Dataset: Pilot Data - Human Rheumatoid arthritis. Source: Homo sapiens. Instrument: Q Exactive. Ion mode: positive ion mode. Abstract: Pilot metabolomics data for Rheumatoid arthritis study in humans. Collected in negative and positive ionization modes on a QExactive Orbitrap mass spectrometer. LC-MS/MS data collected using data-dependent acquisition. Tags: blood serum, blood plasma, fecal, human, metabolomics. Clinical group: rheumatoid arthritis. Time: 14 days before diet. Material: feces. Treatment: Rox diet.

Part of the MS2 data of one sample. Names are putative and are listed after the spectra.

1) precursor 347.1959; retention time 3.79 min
108.044/2
124.076/2
138.092/3 C8H12NO+
148.076/2
150.092/2 C9H12NO+ loss of C10H15NO3
164.108/2 C10H14NO+ loss of C9H13NO3
166.050/4 C8H8NO3+ loss of C11H19NO
166.086/3 C9H12NO2+ loss of C10H15NO2
174.093/2
180.102/5 C10H14NO2+ loss of C9H13NO2
192.102/4 C11H14NO2+ loss of C8H13NO2
210.112/9 C11H16NO3+ loss of C8H11NO
222.112/2
225.103/2
243.150/19 C15H19N2O+ loss of C4H8O3
269.164/4 C17H21N2O+ loss of C2H6O3
287.175/40 C17H23N2O2+ loss of C2H4O2
288.147/2
301.152/2
311.174/2
329.187/5 C19H25N2O3+ loss of H2O
347.196/100 C19H27N2O4+ (precursor)
2) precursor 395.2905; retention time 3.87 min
67.055/10 C5H7+
70.065/100 C4H8N+
74.964/5
81.070/14 C6H9+
87.092/64 C4H11N2+
88.076/12 C4H10NO+
95.085/4 C7H11+
109.102/6 C8H13+
123.116/6 C9H15+
161.096/6 C11H13O+
163.075/6 C10H11O2+
175.076/8 C11H11O2+
175.112/7 C12H15O+
203.109/4
245.190/13 C17H25O+ loss of C5H14N2O3
330.244/29
359.268/48 C22H35N2O2+ loss of 2 H2O
360.252/8 C22H34NO3+ loss of H2O + NH3
377.280/67 C22H37N2O3+ loss of H2O
395.290/22 C22H39N2O4+ (precursor)
3) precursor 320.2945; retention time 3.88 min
58.066/11 C3H8N+
73.997/1
91.054/38 C7H7+
121.872/1
228.233/20 C14H30NO+ loss of C7H8
320.295/100 C21H38NO+ (precursor)
4) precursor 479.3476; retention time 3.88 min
70.065/6
81.070/6 C6H9+
85.064/6 C5H9O+
88.039/27 C3H6NO2+
95.061/6
95.086/7 C7H11+
105.066/86 C3H9N2O2+
107.086/8 C8H11+
121.101/7 C9H13+
133.101/10 C10H13+
135.117/9 C10H15+
142.050/8
166.049/7
187.108/8 C8H15N2O3+
203.143/7
215.180/6
321.259/21 C24H33+ loss of C3H14N2O5
339.268/23 C24H35O+ loss of C3H12N2O4
426.299/32 C27H40NO3+ loss of 2 H2O + NH3
443.327/100 C27H43N2O3+ loss of 2 H2O
461.337/46 C27H45N2O4+ loss of H2O
479.353/28 C27H47N2O5+ (precursor)
5) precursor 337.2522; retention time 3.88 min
81.070/3
85.065/4
95.086/3
119.086/3
123.117/3
124.076/2
157.101/3
159.116/3
159.158/3
171.117/5 C13H15+ loss of C11H18O
183.117/9 C14H15+ loss of C10H18O
199.148/4
209.132/100 C16H17+ loss of C8H16O
211.148/5 C16H19+ loss of C8H14O
223.148/6 C17H19+ loss of C7H14O
227.143/45 C16H19O+ loss of C8H14
247.100/4
248.102/12
293.227/6 C22H29+ loss of C2H4O
295.207/3
319.242/43 C24H31+ loss of H2O
337.253/85 C24H33O+ (precursor)
6) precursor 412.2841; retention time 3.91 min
76.039/52 C2H6NO2+
95.085/11 C7H11+
105.070/11 C8H9+
107.085/15 C8H11+
133.101/11 C10H13+
145.101/13 C11H13+
147.117/11 C11H15+
157.101/13 C12H13+
158.081/33 C7H12NO3+
159.117/21 C12H15+
199.148/22 C15H19+
209.132/45 C16H17+
211.148/17 C16H19+
213.164/25 C16H21+ loss of C10H17NO3
225.164/15 C17H21+ loss of C9H17NO3
227.143/32 C16H19O+ loss of C10H19NO2
227.179/20 C17H23+ loss of C9H15NO3
241.195/11 C18H25+ loss of C8H13NO3
295.242/11 C22H31+ loss of C4H7NO3
319.242/62 C24H31+ loss of C2H7NO3
337.252/100 C24H33O+ loss of C2H5NO2
412.285/99 C26H38NO3+ (precursor)
7) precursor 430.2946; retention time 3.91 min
76.039/42 C2H6NO2+
81.070/8 C6H9+
95.086/9 C7H11+
105.070/8 C8H9+
107.085/11 C8H11+
145.101/9 C11H13+
157.101/8 C12H13+
158.081/26 C7H12NO3+ from *C(C)CCC(=O)NCC(=O)O
159.117/13 C12H15+
185.132/8 C14H17+
199.148/19 C15H19+
209.132/34 C16H17+
211.148/12 C16H19+
213.164/24 C16H21+
225.164/9 C17H21+
227.143/25 C16H19O+
227.179/13 C17H23+
241.195/9 C18H25+ loss of C8H15NO4
319.242/44 C24H31+ loss of C2H9NO4
337.253/75 C24H33O+ loss of C2H7NO3
412.285/100 C26H38NO3+ loss of H2O
430.294/17 C26H40NO4+ (precursor)
8) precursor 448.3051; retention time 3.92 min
76.040/34 C2H6NO2+
81.070/7 C6H9+
95.085/8 C7H11+
107.085/9 C8H11+
133.101/7 C10H13+
145.101/8 C11H13+
147.117/8 C11H15+
158.081/21 C7H12NO3+ from *C(C)CCC(=O)NCC(=O)O
159.117/10 C12H15+
185.133/8 C14H17+
199.148/15 C15H19+
209.133/29 C16H17+
211.148/8 C16H19+
213.164/25 C16H21+
225.164/9 C17H21+
227.143/20 C16H19O+
227.179/14 C17H23+
241.195/8 C18H25+
319.242/40 C24H31+ loss of C2H11NO5
337.253/73 C24H33O+ loss of C2H9NO4
412.285/100 C26H38NO3+ loss of 2 H2O
430.295/14 C26H40NO4+ loss of H2O
9) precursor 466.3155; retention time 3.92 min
76.040/26 C2H6NO2+
107.085/7 C8H11+
121.101/7 C9H13+
135.117/6 C10H15+
145.101/7 C11H13+
158.081/21 C7H12NO3+ from *C(C)CCC(=O)NCC(=O)O
159.117/11 C12H15+
171.117/6 C13H15+
199.148/16 C15H19+
209.133/28 C16H17+
213.163/18 C16H21+
227.143/23 C16H19O+
227.180/8 C17H23+
241.195/7 C18H25+
319.241/42 C24H31+ loss of C2H13NO6
337.252/61 C24H33O+ loss of C2H11NO5
355.263/22 C24H35O2+ loss of C2H9NO4
373.273/6
412.285/100 C26H38NO3+ loss of 3 H2O
430.067/7
430.297/15 C26H40NO4+ loss of 2 H2O
448.076/22
10) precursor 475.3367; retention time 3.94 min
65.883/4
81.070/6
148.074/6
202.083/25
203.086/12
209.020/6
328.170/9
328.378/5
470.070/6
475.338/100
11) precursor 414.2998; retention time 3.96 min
76.040/73 C2H6NO2+
81.070/22 C6H9+
95.085/17 C7H11+
105.070/14 C8H9+
107.085/25 C8H11+
109.101/15 C8H13+
119.086/16 C9H11+
121.101/22 C9H13+
133.101/20 C10H13+
135.117/25 C10H15+
147.117/24 C11H15+
149.132/18 C11H17+
158.081/34 C7H12NO3+ from *C(C)CCC(=O)NCC(=O)O
159.117/14 C12H15+
161.133/32 C12H17+
163.111/15 C11H15O+
175.148/28 C13H19+
201.164/43 C15H21+
215.180/28 C16H23+ loss of C10H17NO3
321.257/37 C24H33+ loss of C2H7NO3
339.268/51 C24H35O+ loss of C2H5NO2
414.299/100 C26H40NO3+ (precursor)
12) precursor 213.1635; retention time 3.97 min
55.055/1
69.070/2 C5H9+ loss of C11H12
70.065/1
83.086/1 C6H11+ loss of C10H10
84.960/1
88.076/1
95.085/1
105.069/1
119.086/1
131.085/5 C10H11+ loss of C6H10
142.077/2
143.085/10 C11H11+ loss of C5H10
145.101/3 C11H13+ loss of C5H8
156.093/1
157.101/28 C12H13+ loss of C4H8
159.117/1
169.101/1 C13H13+ loss of C3H8
171.117/19 C13H15+ loss of C3H6
184.125/1
185.132/2 C14H17+ loss of C2H4
211.148/1
213.164/100 C16H21+ (precursor)

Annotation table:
1 (347.1959): C19H27N2O4+; most likely C19H26N2O4 as [M+H]+. No structure assigned.
2 (395.2905): C22H39N2O4+; most likely C22H38N2O4 as [M+H]+. No structure assigned.
3 (320.2945): C21H38NO+; most likely C21H38NO as [M]+. No structure assigned.
Ranked candidates for C21H38NO [M]+: benzyl-(12-hydroxydodecyl)-dimethylazanium, C[N+](C)(CCCCCCCCCCCCO)Cc1ccccc1: 0.48; benzyl-(2-hydroxydodecyl)-dimethylazanium, CCCCCCCCCCC(O)C[N+](C)(C)Cc1ccccc1: 0.12; benzyl-(11-hydroxydodecyl)-dimethylazanium, CC(O)CCCCCCCCCC[N+](C)(C)Cc1ccccc1: 0.10; other: 0.30
4 (479.3476): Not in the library, but it fragments like Asn-UDCA (CC(CCC(=O)NC(CC(N)=O)C(=O)O)C1CCC2C3C(O)CC4CC(O)CCC4(C)C3CCC12C) offset by -27.9949 = -CO. 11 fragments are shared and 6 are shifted. Formula C27H46N2O5, [M+H]+. The scaffold is a hypothesis.
5 (337.2522): Ion formula probably C24H33O+. May be an in-source fragment.
6 (412.2841): The ion is C26H38NO3+. May be an in-source fragment.
7 (430.2946): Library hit: glycocholic acid; C26H43NO6; [M+H-2H2O]+; CC(CCC(=O)NCC(=O)O)C1CCC2C3C(O)CC4CC(O)CCC4(C)C3CC(O)C12C. Stereochemistry is not determined.
8 (448.3051): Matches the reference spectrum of glycocholic acid. Formula C26H43NO6, ion [M+H-H2O]+, structure CC(CCC(=O)NCC(=O)O)C1CCC2C3C(O)CC4CC(O)CCC4(C)C3CC(O)C12C.
9 (466.3155): [M+H]+, C26H43NO6, CC(CCC(=O)NCC(=O)O)C1CCC2C3C(O)CC4CC(O)CCC4(C)C3CC(O)C12C, glycocholic acid [level 2]
10 (475.3367): No annotation.
11 (414.2998): [M+H-2H2O]+, C26H43NO5, CC(CCC(=O)NCC(=O)O)C1CCC2C3C(O)CC4CC(O)CCC4(C)C3CCC12C, Glycoursodeoxycholic acid [level 2] Regioisomers cannot be ruled out by MS2.
12 (213.1635): The ion is C16H21+. May be an in-source fragment of 6.
